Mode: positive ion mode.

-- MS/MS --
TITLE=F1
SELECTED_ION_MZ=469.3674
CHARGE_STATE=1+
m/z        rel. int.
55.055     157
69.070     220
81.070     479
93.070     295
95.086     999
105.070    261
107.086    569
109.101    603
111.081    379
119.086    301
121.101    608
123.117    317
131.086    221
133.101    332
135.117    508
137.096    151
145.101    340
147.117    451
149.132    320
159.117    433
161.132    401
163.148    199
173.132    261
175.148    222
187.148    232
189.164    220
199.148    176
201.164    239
C31H48O3, [M+H]+: Dehydroeburicoic acid or an isomer (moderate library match). C=C(CCC(C(=O)O)C1CCC2(C)C3=CCC4C(C)(CCC(O)C4(C)C)C3=CCC12C)C(C)C The spectrum does not separate it from methyl betulonate (C=C(C)C1CCC2(C(=O)OC)CCC3(C)C(CCC4C5(C)CCC(=O)C(C)(C)C5CCC43C)C12). It comes off at 5.9 min.
Peak assignments: 55.055 C4H7+; 69.070 C5H9+; 81.070 C6H9+; 93.070 C7H9+; 95.086 C7H11+; 105.070 C8H9+; 107.086 C8H11+; 109.101 C8H13+; 119.086 C9H11+; 123.117 C9H15+; 131.086 C10H11+; 145.101 C11H13+; 159.117 C12H15+; 161.132 C12H17+; 173.132 C13H17+; 175.148 C13H19+; 187.148 C14H19+; 189.164 C14H21+; 199.148 C15H19+; 201.164 C15H21+

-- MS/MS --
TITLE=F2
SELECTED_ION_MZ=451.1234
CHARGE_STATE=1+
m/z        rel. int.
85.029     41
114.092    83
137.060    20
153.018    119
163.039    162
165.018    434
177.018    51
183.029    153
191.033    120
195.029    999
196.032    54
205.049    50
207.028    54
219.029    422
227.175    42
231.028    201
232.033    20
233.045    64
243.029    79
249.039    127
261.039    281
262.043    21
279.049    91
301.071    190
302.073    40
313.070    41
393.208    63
Formula C21H22O11, ion [M+H]+. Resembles 2-(3,4-dihydroxyphenyl)-5,7-dihydroxy-6-[3,4,5-trihydroxy-6-(hydroxymethyl)oxan-2-yl]-2,3-dihydrochromen-4-one (O=C1CC(c2ccc(O)c(O)c2)Oc2cc(O)c(C3OC(CO)C(O)C(O)C3O)c(O)c21) but not peak for peak; possibly an isomer. It comes off at 1.7 min.
Peak assignments: 85.029 C4H5O2+; 153.018 C7H5O4+; 163.039 C9H7O3+; 165.018 C8H5O4+; 177.018 C9H5O4+; 183.029 C8H7O5+; 191.033 C10H7O4+; 195.029 C9H7O5+; 205.049 C11H9O4+; 207.028 C10H7O5+; 219.029 C11H7O5+; 231.028 C12H7O5+; 233.045 C12H9O5+; 243.029 C13H7O5+; 249.039 C12H9O6+; 261.039 C13H9O6+; 279.049 C13H11O7+; 301.071 C16H13O6+; 313.070 C17H13O6+

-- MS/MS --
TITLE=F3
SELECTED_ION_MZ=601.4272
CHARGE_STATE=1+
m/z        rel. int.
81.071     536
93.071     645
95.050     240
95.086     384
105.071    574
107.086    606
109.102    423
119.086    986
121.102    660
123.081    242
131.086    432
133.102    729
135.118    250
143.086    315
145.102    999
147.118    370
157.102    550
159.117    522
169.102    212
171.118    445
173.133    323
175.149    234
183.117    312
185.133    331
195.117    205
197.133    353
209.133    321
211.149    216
Tentative: Nostoxanthin (C40H56O4, [M+H]+), CC(C=CC=C(C)C=CC1=C(C)CC(O)C(O)C1(C)C)=CC=CC=C(C)C=CC=C(C)C=CC1=C(C)CC(O)C(O)C1(C)C, or a close isomer. It comes off at 8.0 min.
Peak assignments: 93.071 C7H9+; 95.086 C7H11+; 105.071 C8H9+; 107.086 C8H11+; 109.102 C8H13+; 119.086 C9H11+; 131.086 C10H11+; 143.086 C11H11+; 145.102 C11H13+; 157.102 C12H13+; 159.117 C12H15+; 169.102 C13H13+; 171.118 C13H15+; 173.133 C13H17+; 175.149 C13H19+; 183.117 C14H15+; 185.133 C14H17+; 195.117 C15H15+; 197.133 C15H17+; 209.133 C16H17+; 211.149 C16H19+

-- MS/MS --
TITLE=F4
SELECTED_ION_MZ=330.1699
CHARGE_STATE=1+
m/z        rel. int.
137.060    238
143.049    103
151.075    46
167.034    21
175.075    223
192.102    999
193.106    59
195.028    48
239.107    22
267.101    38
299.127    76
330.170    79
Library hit: Reticuline; C19H23NO4; [M+H]+; COc1ccc(CC2c3cc(O)c(OC)cc3CCN2C)cc1O. It comes off at 1.7 min.
Peak assignments: 137.060 C8H9O2+; 143.049 C10H7O+; 151.075 C9H11O2+; 175.075 C11H11O2+; 192.102 C11H14NO2+; 239.107 C16H15O2+ (C3H9NO2 lost); 267.101 C17H15O3+ (C2H9NO lost); 299.127 C18H19O4+ (CH5N lost); 330.170 C19H24NO4+ precursor

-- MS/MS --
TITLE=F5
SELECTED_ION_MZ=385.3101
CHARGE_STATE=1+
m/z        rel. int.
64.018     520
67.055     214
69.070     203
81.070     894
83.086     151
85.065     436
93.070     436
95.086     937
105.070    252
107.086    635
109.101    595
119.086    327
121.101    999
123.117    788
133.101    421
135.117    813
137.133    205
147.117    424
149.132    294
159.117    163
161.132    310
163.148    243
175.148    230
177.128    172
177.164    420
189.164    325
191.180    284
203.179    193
Obeticholic acid, C26H44O4, [M+H-2H2O]+, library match (level 2). SMILES CCC1C(O)C2C3CCC(C(C)CCC(=O)O)C3(C)CCC2C2(C)CCC(O)CC12. It comes off at 5.2 min.
Peak assignments: 67.055 C5H7+; 81.070 C6H9+; 83.086 C6H11+; 93.070 C7H9+; 95.086 C7H11+; 105.070 C8H9+; 107.086 C8H11+; 109.101 C8H13+; 119.086 C9H11+; 123.117 C9H15+; 137.133 C10H17+; 149.132 C11H17+; 159.117 C12H15+; 161.132 C12H17+; 163.148 C12H19+; 175.148 C13H19+; 177.128 C12H17O+; 177.164 C13H21+; 189.164 C14H21+; 191.180 C14H23+; 203.179 C15H23+

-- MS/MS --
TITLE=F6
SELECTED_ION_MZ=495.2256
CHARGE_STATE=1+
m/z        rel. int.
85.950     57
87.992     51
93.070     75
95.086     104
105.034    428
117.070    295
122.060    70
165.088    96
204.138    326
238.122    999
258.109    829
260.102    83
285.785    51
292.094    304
Formula C29H32N2O4, ion [M+Na]+. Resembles Hypothallin (O(CC(Cc1ccccc1)NC(=O)c1ccccc1)C(=O)C(CC(C)C)NC(=O)c1ccccc1) but not peak for peak; possibly an isomer. It comes off at 5.5 min.
Peak assignments: 105.034 C7H5O+; 117.070 C9H9+; 122.060 C7H8NO+; 238.122 C16H16NO+; 258.109 C13H17NNaO3+

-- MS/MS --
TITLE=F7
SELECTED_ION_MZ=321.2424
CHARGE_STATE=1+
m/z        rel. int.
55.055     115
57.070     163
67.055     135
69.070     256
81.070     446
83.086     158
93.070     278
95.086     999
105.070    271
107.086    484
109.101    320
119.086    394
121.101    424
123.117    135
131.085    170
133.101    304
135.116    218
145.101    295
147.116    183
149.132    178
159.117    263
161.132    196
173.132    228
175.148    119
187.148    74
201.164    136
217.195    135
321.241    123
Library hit: Grindelic acid; C20H32O3; [M+H]+; CC1=CCC2C(C)(C)CCCC2(C)C12CCC(C)(CC(=O)O)O2. Ambiguous: CC1=CCC(C(C)(C)O)CCC(C)=CCCC(C(=O)O)=CCC1 fits too. It comes off at 4.1 min.
Peak assignments: 55.055 C4H7+; 57.070 C4H9+; 67.055 C5H7+; 69.070 C5H9+; 81.070 C6H9+; 83.086 C6H11+; 93.070 C7H9+; 95.086 C7H11+; 105.070 C8H9+; 107.086 C8H11+; 109.101 C8H13+; 119.086 C9H11+; 131.085 C10H11+; 145.101 C11H13+; 149.132 C11H17+; 159.117 C12H15+; 161.132 C12H17+; 173.132 C13H17+; 175.148 C13H19+; 187.148 C14H19+; 201.164 C15H21+; 321.241 C20H33O3+ precursor

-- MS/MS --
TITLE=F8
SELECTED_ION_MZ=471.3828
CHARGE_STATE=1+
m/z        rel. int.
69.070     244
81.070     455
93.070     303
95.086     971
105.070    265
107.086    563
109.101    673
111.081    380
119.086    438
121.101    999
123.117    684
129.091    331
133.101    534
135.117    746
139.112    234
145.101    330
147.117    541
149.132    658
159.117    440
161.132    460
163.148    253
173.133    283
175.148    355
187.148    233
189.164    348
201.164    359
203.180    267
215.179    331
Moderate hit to Eburicoic acid, C=C(CCC(C(=O)O)C1CCC2(C)C3=C(CCC12C)C1(C)CCC(O)C(C)(C)C1CC3)C(C)C; C31H50O3 as [M+H]+. The formula is firmer than the structure. It comes off at 5.0 min.
Peak assignments: 69.070 C5H9+; 81.070 C6H9+; 93.070 C7H9+; 95.086 C7H11+; 105.070 C8H9+; 107.086 C8H11+; 109.101 C8H13+; 119.086 C9H11+; 123.117 C9H15+; 145.101 C11H13+; 149.132 C11H17+; 159.117 C12H15+; 161.132 C12H17+; 173.133 C13H17+; 175.148 C13H19+; 187.148 C14H19+; 189.164 C14H21+; 201.164 C15H21+; 215.179 C16H23+

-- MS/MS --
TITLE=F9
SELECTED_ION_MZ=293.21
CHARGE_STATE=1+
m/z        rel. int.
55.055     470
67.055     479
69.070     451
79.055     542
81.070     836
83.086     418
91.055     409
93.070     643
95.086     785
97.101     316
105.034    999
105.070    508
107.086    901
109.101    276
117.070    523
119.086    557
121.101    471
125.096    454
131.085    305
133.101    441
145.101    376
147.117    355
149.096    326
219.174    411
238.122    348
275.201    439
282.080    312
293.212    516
Precursor ion composition C18H29O3+; no structure assigned. It comes off at 5.4 min.
Peak assignments: 55.055 C4H7+; 67.055 C5H7+; 69.070 C5H9+; 79.055 C6H7+; 81.070 C6H9+; 83.086 C6H11+; 91.055 C7H7+; 93.070 C7H9+; 95.086 C7H11+; 97.101 C7H13+; 105.034 C7H5O+; 105.070 C8H9+; 107.086 C8H11+; 109.101 C8H13+; 117.070 C9H9+; 119.086 C9H11+; 125.096 C8H13O+; 131.085 C10H11+; 145.101 C11H13+; 149.096 C10H13O+; 219.174 C15H23O+ (C3H6O2 lost); 275.201 C18H27O2+ (H2O lost); 293.212 C18H29O3+ precursor

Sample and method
Species: Euphorbiaceae
MS platform: Q-Exactive Plus
Preparation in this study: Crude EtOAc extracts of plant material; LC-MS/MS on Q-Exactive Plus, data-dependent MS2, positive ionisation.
This injection: material: plant crude extract; setting: New Caledonia; extract: ethyl acetate; method: Q-Exactive Plus, ddMS2, positive mode
Data set: New Caledonian Euphorbiaceae part2
